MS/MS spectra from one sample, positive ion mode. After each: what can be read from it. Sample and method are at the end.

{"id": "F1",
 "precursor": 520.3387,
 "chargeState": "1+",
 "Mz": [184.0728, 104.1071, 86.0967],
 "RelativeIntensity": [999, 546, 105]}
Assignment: Fragments are those of a lysophosphatidylcholine. Mass fits LPC 18:2, C26H50NO7P, as [M+H]+. Retention 9.2 min.
Peaks: 86.0967: C5H12N+; 104.1071: C5H14NO+; 184.0728: C5H15NO4P+

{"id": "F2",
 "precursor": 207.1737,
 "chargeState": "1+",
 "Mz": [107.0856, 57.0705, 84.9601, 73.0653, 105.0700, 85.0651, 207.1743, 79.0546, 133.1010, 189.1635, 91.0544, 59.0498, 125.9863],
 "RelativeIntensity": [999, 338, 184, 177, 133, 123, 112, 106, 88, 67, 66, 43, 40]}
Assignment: The ion is C14H23O+. Estimated probability 1.00. Retention 9.2 min.
Peaks: 57.0705: C4H9+ loss of C10H14O; 59.0498: C3H7O+ loss of C11H16; 73.0653: C4H9O+ loss of C10H14; 79.0546: C6H7+ loss of C8H16O; 85.0651: C5H9O+ loss of C9H14; 91.0544: C7H7+ loss of C7H16O; 105.0700: C8H9+ loss of C6H14O; 107.0856: C8H11+ loss of C6H12O; 133.1010: C10H13+ loss of C4H10O; 189.1635: C14H21+ loss of H2O; 207.1743: C14H23O+ (precursor)

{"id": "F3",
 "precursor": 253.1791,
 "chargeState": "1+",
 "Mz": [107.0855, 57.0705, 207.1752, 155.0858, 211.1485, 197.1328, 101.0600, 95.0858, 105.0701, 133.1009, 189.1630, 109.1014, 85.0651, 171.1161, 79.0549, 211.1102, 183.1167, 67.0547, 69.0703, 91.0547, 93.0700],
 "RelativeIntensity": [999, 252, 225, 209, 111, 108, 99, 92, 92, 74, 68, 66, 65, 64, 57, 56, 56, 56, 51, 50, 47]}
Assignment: C15H25O3+; most likely C15H24O3 as [M+H]+. No structure assigned. Estimated probability 0.86. Retention 9.2 min.
Peaks: 57.0705: C4H9+ loss of C11H16O3; 67.0547: C5H7+ loss of C10H18O3; 69.0703: C5H9+ loss of C10H16O3; 79.0549: C6H7+ loss of C9H18O3; 85.0651: C5H9O+ loss of C10H16O2; 91.0547: C7H7+ loss of C8H18O3; 93.0700: C7H9+ loss of C8H16O3; 95.0858: C7H11+ loss of C8H14O3; 101.0600: C5H9O2+ loss of C10H16O; 105.0701: C8H9+ loss of C7H16O3; 107.0855: C8H11+ loss of C7H14O3; 109.1014: C8H13+ loss of C7H12O3; 133.1009: C10H13+ loss of C5H12O3; 155.0858: C12H11+ loss of C3H14O3; 171.1161: C13H15+ loss of C2H10O3; 183.1167: C14H15+ loss of CH10O3; 189.1630: C14H21+ loss of CH2O2 + H2O; 207.1752: C14H23O+ loss of CH2O2

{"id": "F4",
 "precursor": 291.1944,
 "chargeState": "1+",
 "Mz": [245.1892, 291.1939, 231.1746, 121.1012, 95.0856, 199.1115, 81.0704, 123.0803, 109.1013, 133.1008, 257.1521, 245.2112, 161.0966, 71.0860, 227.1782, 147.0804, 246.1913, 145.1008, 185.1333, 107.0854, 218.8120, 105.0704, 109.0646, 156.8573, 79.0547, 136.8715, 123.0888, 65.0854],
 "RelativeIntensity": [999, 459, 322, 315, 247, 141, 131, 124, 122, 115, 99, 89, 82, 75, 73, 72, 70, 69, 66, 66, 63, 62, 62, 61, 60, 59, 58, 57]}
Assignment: The ion is C18H27O3+. Estimated probability 1.00. Retention 9.2 min.
Peaks: 71.0860: C5H11+; 79.0547: C6H7+; 81.0704: C6H9+; 95.0856: C7H11+ loss of C11H16O3; 105.0704: C8H9+ loss of C10H18O3; 107.0854: C8H11+ loss of C10H16O3; 109.0646: C7H9O+ loss of C11H18O2; 109.1013: C8H13+ loss of C10H14O3; 121.1012: C9H13+ loss of C9H14O3; 123.0803: C8H11O+ loss of C10H16O2; 133.1008: C10H13+ loss of C8H14O3; 145.1008: C11H13+ loss of C7H14O3; 147.0804: C10H11O+ loss of C8H16O2; 161.0966: C11H13O+ loss of C7H14O2; 185.1333: C14H17+ loss of C4H10O3; 227.1782: C17H23+ loss of CH2O2 + H2O; 231.1746: C16H23O+ loss of C2H4O2; 245.1892: C17H25O+ loss of CH2O2; 257.1521: C17H21O2+ loss of CH6O; 291.1939: C18H27O3+ (precursor)

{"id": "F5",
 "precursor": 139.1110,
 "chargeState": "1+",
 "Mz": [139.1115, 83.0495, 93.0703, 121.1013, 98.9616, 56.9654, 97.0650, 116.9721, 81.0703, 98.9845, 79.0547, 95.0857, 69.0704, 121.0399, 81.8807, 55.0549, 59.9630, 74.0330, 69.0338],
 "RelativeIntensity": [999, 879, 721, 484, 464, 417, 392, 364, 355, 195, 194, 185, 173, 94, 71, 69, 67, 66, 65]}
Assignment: The ion is C9H15O+. Estimated probability 1.00. Retention 9.3 min.
Peaks: 55.0549: C4H7+ loss of C5H8O; 69.0338: C4H5O+ loss of C5H10; 69.0704: C5H9+ loss of C4H6O; 79.0547: C6H7+ loss of C3H8O; 81.0703: C6H9+ loss of C3H6O; 83.0495: C5H7O+ loss of C4H8; 93.0703: C7H9+ loss of C2H6O; 95.0857: C7H11+ loss of C2H4O; 97.0650: C6H9O+ loss of C3H6; 121.1013: C9H13+ loss of H2O; 139.1115: C9H15O+ (precursor)

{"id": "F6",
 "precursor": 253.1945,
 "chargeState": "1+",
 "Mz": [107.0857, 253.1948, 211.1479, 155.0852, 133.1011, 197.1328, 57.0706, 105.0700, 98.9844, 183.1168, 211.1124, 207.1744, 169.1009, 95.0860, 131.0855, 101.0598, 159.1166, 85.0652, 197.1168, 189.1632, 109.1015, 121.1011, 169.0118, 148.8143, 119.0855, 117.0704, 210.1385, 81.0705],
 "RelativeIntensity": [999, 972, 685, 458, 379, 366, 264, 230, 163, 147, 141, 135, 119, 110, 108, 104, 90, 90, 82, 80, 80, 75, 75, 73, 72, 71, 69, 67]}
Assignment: The ion is C19H25+. Estimated probability 1.00. Retention 9.3 min.
Peaks: 57.0706: C4H9+ loss of C15H16; 81.0705: C6H9+ loss of C13H16; 95.0860: C7H11+ loss of C12H14; 105.0700: C8H9+ loss of C11H16; 107.0857: C8H11+ loss of C11H14; 109.1015: C8H13+ loss of C11H12; 117.0704: C9H9+ loss of C10H16; 119.0855: C9H11+ loss of C10H14; 121.1011: C9H13+ loss of C10H12; 131.0855: C10H11+ loss of C9H14; 133.1011: C10H13+ loss of C9H12; 155.0852: C12H11+ loss of C7H14; 159.1166: C12H15+ loss of C7H10; 169.1009: C13H13+ loss of C6H12; 183.1168: C14H15+ loss of C5H10; 189.1632: C14H21+ loss of C5H4; 197.1328: C15H17+ loss of C4H8; 211.1479: C16H19+ loss of C3H6; 253.1948: C19H25+ (precursor)

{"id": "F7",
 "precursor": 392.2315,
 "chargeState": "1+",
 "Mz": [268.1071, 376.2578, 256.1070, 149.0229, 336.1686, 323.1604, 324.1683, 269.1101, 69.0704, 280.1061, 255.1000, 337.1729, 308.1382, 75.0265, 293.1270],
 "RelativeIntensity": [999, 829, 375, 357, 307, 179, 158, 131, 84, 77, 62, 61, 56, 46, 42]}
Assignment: C24H30N3O2+; most likely C24H29N3O2 as [M+H]+. No structure assigned. Class: Carboxylic acids and derivatives. Estimated probability 0.97. Retention 9.3 min.
Ranked candidates for C24H29N3O2 [M+H]+: isoechinulin A, C=CC(C)(C)c1[nH]c2ccc(CC=C(C)C)cc2c1C=C1NC(=O)C(C)NC1=O 0.10; Neoechinulin D, C=CC(C)(C)c1[nH]c2cc(CC=C(C)C)ccc2c1C=C1N=C(O)C(C)N=C1O 0.04; not listed 0.86
Peaks: 69.0704: C5H9+; 256.1070: C14H14N3O2+ loss of C10H16; 268.1071: C15H14N3O2+ loss of C9H16; 280.1061: C16H14N3O2+ loss of C8H16; 293.1270: C18H17N2O2+ loss of C6H13N; 308.1382: C18H18N3O2+ loss of C6H12; 323.1604: C19H21N3O2+•; 324.1683: C19H22N3O2+ loss of C5H8; 336.1686: C20H22N3O2+ loss of C4H8

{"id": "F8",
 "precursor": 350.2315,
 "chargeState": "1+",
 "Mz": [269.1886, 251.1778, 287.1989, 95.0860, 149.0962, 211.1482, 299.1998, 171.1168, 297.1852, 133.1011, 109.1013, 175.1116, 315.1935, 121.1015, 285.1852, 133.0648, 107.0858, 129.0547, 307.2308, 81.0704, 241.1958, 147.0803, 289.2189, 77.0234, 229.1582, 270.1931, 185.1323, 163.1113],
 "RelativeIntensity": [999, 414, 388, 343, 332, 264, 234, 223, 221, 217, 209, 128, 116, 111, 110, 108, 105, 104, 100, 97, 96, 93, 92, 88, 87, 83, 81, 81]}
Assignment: C20H32NO4+; most likely C20H28O4 as [M+NH4]+. No structure assigned. Class: Prenol lipids. Estimated probability 0.98. Retention 9.3 min.
Ranked candidates for C20H28O4 [M+NH4]+: CC(C)c1ccc2c(c1)C(OO)CC1C(C)(C(=O)O)CCCC21C 0.06; CC(C)(O)c1ccc2c(c1)C(O)CC1C(C)(C(=O)O)CCCC21C 0.06; not listed 0.88
Peaks: 77.0234: C2H5O3+; 81.0704: C6H9+; 95.0860: C7H11+; 107.0858: C8H11+; 109.1013: C8H13+; 121.1015: C9H13+; 129.0547: C6H9O3+; 133.0648: C9H9O+; 133.1011: C10H13+; 147.0803: C10H11O+; 149.0962: C10H13O+; 163.1113: C11H15O+ loss of C9H17NO3; 171.1168: C13H15+ loss of C7H17NO4; 175.1116: C12H15O+ loss of C8H17NO3; 185.1323: C14H17+ loss of C6H15NO4; 229.1582: C16H21O+ loss of C4H11NO3; 241.1958: C18H25+ loss of C2H7NO4; 251.1778: C19H23+ loss of CH9NO4; 269.1886: C19H25O+ loss of CH7NO3; 285.1852: C19H25O2+ loss of CH7NO2; 287.1989: C19H27O2+ loss of CH5NO2; 297.1852: C20H25O2+ loss of 2 H2O + NH3; 315.1935: C20H27O3+ loss of H2O + NH3

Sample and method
The study covers: Bacteria, Fungi
Instrument: Q Exactive Plus
Sample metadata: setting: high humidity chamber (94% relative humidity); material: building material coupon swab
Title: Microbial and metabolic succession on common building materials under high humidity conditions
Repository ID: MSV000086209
